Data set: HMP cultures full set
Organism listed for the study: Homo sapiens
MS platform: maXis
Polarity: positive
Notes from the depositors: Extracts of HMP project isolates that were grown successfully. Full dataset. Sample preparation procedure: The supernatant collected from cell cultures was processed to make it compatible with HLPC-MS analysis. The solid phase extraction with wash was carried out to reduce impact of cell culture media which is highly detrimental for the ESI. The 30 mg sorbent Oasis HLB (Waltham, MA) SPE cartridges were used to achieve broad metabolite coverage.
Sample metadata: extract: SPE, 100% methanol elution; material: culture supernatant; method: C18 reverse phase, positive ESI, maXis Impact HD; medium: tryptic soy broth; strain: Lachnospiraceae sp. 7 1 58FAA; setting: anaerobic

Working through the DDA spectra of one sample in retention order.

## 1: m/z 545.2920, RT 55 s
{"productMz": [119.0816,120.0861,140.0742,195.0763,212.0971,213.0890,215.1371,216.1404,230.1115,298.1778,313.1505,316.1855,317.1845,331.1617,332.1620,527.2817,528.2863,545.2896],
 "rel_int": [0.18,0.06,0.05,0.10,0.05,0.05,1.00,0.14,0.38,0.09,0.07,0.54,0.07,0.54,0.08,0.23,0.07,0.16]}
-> Ion C23H41N6O9+, likely [M+H]+ of C23H40N6O9; structure open. Class: Carboxylic acids and derivatives.
Annotated peaks: 545.2896: C23H41N6O9+ precursor; 527.2817: C23H39N6O8+; 317.1845: C18H25N2O3+; 316.1855: C14H26N3O5+; 195.0763: C9H11N2O3+; 119.0816: C4H11N2O2+
Ranked candidates for C23H40N6O9 [M+H]+: CC(C)C(NC(=O)C1CCCN1C(=O)C(NC(=O)C(CCC(N)=O)NC(=O)C(N)C(C)O)C(C)O)C(=O)O (in silico), p=0.22; other, p=0.78

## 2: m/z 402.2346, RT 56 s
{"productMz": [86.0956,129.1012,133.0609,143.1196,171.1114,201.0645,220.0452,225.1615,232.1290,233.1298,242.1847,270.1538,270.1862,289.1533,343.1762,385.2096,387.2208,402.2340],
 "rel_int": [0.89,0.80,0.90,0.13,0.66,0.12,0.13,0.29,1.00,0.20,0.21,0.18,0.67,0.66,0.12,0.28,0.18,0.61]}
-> Ion C17H32N5O6+, likely [M+H]+ of C17H31N5O6; structure open.
Annotated peaks: 402.2340: C17H32N5O6+ precursor; 385.2096: C17H29N4O6+; 289.1533: C16H21N2O3+; 270.1538: C11H20N5O3+; 242.1847: C12H24N3O2+; 232.1290: C9H18N3O4+; 220.0452: C8H6N5O3+; 201.0645: C11H9N2O2+; 171.1114: C8H15N2O2+; 133.0609: C4H9N2O3+; 129.1012: C6H13N2O+; 86.0956: C5H12N+
Ranked candidates for C17H31N5O6 [M+H]+: CCC(C)C(N)C(=O)NCC(=O)NC(C(=O)NC(CC(N)=O)C(=O)O)C(C)C (in silico), p=0.09; CC(C)CC(N)C(=O)NCC(=O)NC(C(=O)NC(CC(N)=O)C(=O)O)C(C)C (in silico), p=0.07; other, p=0.84

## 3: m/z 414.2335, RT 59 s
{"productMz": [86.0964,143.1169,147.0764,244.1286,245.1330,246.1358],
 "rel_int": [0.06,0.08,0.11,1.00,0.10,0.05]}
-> Ion C18H32N5O6+, likely [M+H]+ of C18H31N5O6; structure open. Class: Polypeptides.
Annotated peaks: 244.1286: C10H18N3O4+; 147.0764: C5H11N2O3+; 143.1169: C7H15N2O+; 86.0964: C5H12N+
Ranked candidates for C18H31N5O6 [M+H]+: CCC(C)C(NC(=O)CN)C(=O)N1CCCC1C(=O)NC(CCC(N)=O)C(=O)O (in silico), p=0.11; CC(C)CC(NC(=O)CN)C(=O)N1CCCC1C(=O)NC(CCC(N)=O)C(=O)O (in silico), p=0.05; other, p=0.84

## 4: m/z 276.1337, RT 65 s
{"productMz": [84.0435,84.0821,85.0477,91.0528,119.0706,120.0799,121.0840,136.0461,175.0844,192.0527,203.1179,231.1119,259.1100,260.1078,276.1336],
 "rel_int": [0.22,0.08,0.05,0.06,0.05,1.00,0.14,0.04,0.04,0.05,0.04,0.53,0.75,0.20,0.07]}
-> The ion is C14H18N3O3+. Class: Carboxylic acids and derivatives.
Annotated peaks: 276.1336: C14H18N3O3+ precursor; 231.1119: C13H15N2O2+; 203.1179: C12H15N2O+; 120.0799: C8H10N+; 119.0706: C5H11O3+; 91.0528: C7H7+; 84.0435: C4H6NO+
Ranked candidates for C14H17N3O3 [M+H]+: Cyclo(S-Phe-S-Gln), NC(=O)CCC1NC(=O)C(Cc2ccccc2)NC1=O, p=0.30; other, p=0.70

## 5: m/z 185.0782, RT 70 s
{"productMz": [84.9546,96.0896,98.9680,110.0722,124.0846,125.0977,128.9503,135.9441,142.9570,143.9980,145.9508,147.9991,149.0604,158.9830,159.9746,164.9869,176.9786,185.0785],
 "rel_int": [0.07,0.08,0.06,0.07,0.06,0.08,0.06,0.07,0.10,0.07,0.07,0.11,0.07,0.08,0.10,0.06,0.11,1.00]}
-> Not annotated.

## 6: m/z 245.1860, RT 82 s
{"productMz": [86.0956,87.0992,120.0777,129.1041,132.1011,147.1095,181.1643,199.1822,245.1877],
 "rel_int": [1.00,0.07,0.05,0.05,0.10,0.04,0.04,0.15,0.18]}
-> Ion C12H25N2O3+, likely [M+H]+ of C12H24N2O3; structure open. Class: Carboxylic acids and derivatives.
Annotated peaks: 245.1877: C12H25N2O3+ precursor; 132.1011: C6H14NO2+; 86.0956: C5H12N+
Ranked candidates for C12H24N2O3 [M+H]+: Leucylleucine, CC(C)CC(N)C(=O)NC(CC(C)C)C(=O)O, p=0.22; H-Leu-Ile-OH, CCC(C)C(NC(=O)C(N)CC(C)C)C(=O)O, p=0.14; H-Ile-Leu-OH, CCC(C)C(N)C(=O)NC(CC(C)C)C(=O)O, p=0.06; other, p=0.58

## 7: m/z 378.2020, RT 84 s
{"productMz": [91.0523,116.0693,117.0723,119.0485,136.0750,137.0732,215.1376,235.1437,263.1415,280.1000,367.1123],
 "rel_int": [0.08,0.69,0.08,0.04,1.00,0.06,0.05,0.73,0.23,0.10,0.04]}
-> Ion C19H28N3O5+, likely [M+H]+ of C19H27N3O5; structure open. Class: Carboxylic acids and derivatives.
Annotated peaks: 263.1415: C17H17N3+•; 235.1437: C13H19N2O2+; 215.1376: C10H19N2O3+; 136.0750: C8H10NO+; 119.0485: C8H7O+; 116.0693: C5H10NO2+
Ranked candidates for C19H27N3O5 [M+H]+: Tyr-Val-Pro, CC(C)C(NC(=O)C(N)Cc1ccc(O)cc1)C(=O)N1CCCC1C(=O)O, p=0.14; Val-Tyr-Pro, CC(C)C(N)C(=O)NC(Cc1ccc(O)cc1)C(=O)N1CCCC1C(=O)O, p=0.07; other, p=0.79

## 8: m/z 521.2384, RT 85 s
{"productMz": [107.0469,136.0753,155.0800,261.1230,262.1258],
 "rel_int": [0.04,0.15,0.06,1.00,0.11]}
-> The ion is C28H33N4O6+. Class: Carboxylic acids and derivatives.
Annotated peaks: 261.1230: C14H17N2O3+; 155.0800: C7H11N2O2+; 136.0753: C8H10NO+

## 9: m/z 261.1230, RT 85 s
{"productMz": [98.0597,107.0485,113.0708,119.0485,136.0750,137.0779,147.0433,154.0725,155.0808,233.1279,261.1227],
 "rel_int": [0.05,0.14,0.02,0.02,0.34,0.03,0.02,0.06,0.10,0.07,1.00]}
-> Level 3: C14H16N2O3 | [M+H]+ | cyclo(tyrosyl-prolyl) or isomer | O=C1C(Cc2ccc(O)cc2)N=C(O)C2CCCN12. Class: Carboxylic acids and derivatives.
Annotated peaks: 261.1227: C14H17N2O3+ precursor; 233.1279: C13H17N2O2+; 155.0808: C7H11N2O2+; 154.0725: C7H10N2O2+•; 147.0433: C9H7O2+; 136.0750: C8H10NO+; 119.0485: C8H7O+; 113.0708: C5H9N2O+; 107.0485: C7H7O+; 98.0597: C5H8NO+

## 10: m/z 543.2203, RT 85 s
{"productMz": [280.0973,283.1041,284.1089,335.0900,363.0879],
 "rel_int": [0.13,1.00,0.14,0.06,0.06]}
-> The ion is C28H32N4NaO6+. Class: Carboxylic acids and derivatives.
Annotated peaks: 363.0879: C21H15O6+; 280.0973: C17H14NO3+

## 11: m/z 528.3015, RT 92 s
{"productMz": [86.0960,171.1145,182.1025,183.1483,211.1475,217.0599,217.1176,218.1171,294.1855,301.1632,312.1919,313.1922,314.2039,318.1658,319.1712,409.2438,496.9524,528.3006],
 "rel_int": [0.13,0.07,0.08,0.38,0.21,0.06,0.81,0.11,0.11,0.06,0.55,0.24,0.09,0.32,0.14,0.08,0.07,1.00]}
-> Ion C24H42N5O8+, likely [M+H]+ of C24H41N5O8; structure open. Class: Polypeptides.
Annotated peaks: 528.3006: C24H42N5O8+ precursor; 409.2438: C20H33N4O5+; 318.1658: C13H24N3O6+; 314.2039: C10H28N5O6+; 312.1919: C15H26N3O4+; 301.1632: C15H25O6+; 218.1171: C13H16NO2+; 217.1176: C9H17N2O4+; 217.0599: C11H9N2O3+; 211.1475: C16H19+; 183.1483: C10H19N2O+; 86.0960: C5H12N+
Ranked candidates for C24H41N5O8 [M+H]+: CCC(C)C(NC(=O)C1CCCN1)C(=O)NC(C(=O)N1CCCC1C(=O)NC(C(=O)O)C(C)O)C(C)O (in silico), p=0.08; CC(C)CC(NC(=O)C1CCCN1)C(=O)NC(C(=O)N1CCCC1C(=O)NC(C(=O)O)C(C)O)C(C)O (in silico), p=0.05; other, p=0.87

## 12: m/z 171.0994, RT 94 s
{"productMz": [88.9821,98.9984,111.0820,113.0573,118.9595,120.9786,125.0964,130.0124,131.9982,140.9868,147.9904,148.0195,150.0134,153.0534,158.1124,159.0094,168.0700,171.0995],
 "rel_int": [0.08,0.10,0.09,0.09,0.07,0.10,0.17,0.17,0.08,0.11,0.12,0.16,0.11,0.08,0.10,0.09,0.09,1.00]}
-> Unknown.
